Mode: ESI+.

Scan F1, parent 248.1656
248.1657 100 C15H22NO2+ (precursor)
166.0874 3 C9H12NO2+
149.0604 61 C9H9O2+
100.1125 47 C6H14N+
ID: Ion C15H22NO2+, likely [M+H]+ of C15H21NO2; structure open. Likely class: Organooxygen compounds. RT = 3.2 min

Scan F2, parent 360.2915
360.2915 100 C23H38NO2+ (precursor)
268.2285 8 C16H30NO2+
225.1862 30 C14H25O2+
207.1758 1 C14H23O+
136.1129 1
97.0653 14 C6H9O+
91.0548 4 C7H7+
ID: Composition C23H38NO2+; not identified further. Likely class: Benzene and substituted derivatives. RT = 3.8 min

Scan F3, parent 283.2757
283.2758 62 C17H35N2O+ (precursor)
254.2492 100 C16H32NO+
240.2334 89 C15H30NO+
238.2178 3
214.2179 4 C13H28NO+
101.1076 6 C5H13N2+
ID: Ion C17H35N2O+, likely [M+H]+ of C17H34N2O; structure open. RT = 5.2 min.
Candidates for C17H34N2O [M+H]+, with the chance of each: 0.10 1-(1,4-diazepan-1-yl)dodecan-1-one, CCCCCCCCCCCC(=O)N1CCCNCC1; 0.04 N-methyl-N-pyrrolidin-3-yldodecanamide, CCCCCCCCCCCC(=O)N(C)C1CCNC1; 0.86 not listed

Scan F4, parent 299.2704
299.2709 15 C17H35N2O2+ (precursor)
281.2603 7 C17H33N2O+
271.2758 50 C16H35N2O+
254.2491 8 C16H32NO+
240.2334 54 C15H30NO+
117.1028 49 C5H13N2O+
100.0761 52 C5H10NO+
99.0921 100 C5H11N2+
ID: Ion C17H35N2O2+, likely [M+H]+ of C17H34N2O2; structure open. RT = 5.8 min.
Candidates for C17H34N2O2 [M+H]+, with the chance of each: 0.08 CCCCCCCCCCCC(=O)NCCCN(C)C=O (in silico); 0.03 CCCCCCCCCCCC(=O)NCCCCNC=O (in silico); 0.89 not listed

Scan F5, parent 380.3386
363.3126 45 C20H43O5+
302.3398 19
215.9133 18
195.1234 100 C8H19O5+
177.1140 31
161.9084 19
155.9539 18
149.1951 17
133.0864 94
112.1131 35
ID: Composition C20H46NO5+; not identified further. Likely class: Organooxygen compounds. RT = 7.8 min

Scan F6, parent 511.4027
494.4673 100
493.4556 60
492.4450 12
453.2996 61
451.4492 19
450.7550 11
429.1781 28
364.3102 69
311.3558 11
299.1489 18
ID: No annotation. RT = 9.2 min

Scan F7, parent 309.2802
309.2801 100 C20H37O2+ (precursor)
135.1174 1 C10H15+
121.1015 1 C9H13+
111.1173 1 C8H15+
109.1016 1 C8H13+
107.0860 1 C8H11+
99.0445 1 C5H7O2+
97.1016 2 C7H13+
97.0651 1 C6H9O+
95.0860 2 C7H11+
ID: Composition C20H37O2+; not identified further. RT = 10.9 min

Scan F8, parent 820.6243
820.6192 9 C48H87NO7P+ (precursor)
761.6125 3
760.6451 7
679.6263 94
635.7571 3
552.4122 14
508.5142 4
184.0750 100 C5H15NO4P+
ID: [M+H]+ of PC O-40:6, C48H86NO7P (rule-based lipid annotation). RT = 21.7 min

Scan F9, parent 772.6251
713.6462 8
712.5687 24 C41H79NO6P+
711.6812 3
631.6173 23 C39H84O3P+
504.3794 7
184.0733 100 C5H15NO4P+
ID: Level 3: PC O-36:2 | C44H86NO7P | [M+H]+. Sum composition; the individual chains are not resolved. RT = 22.9 min

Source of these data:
Organism or sample type: Homo sapiens
Acquired on: LTQ Orbitrap Velos
This injection: time: 48 h; strain: HEK293T; material: cells
Project: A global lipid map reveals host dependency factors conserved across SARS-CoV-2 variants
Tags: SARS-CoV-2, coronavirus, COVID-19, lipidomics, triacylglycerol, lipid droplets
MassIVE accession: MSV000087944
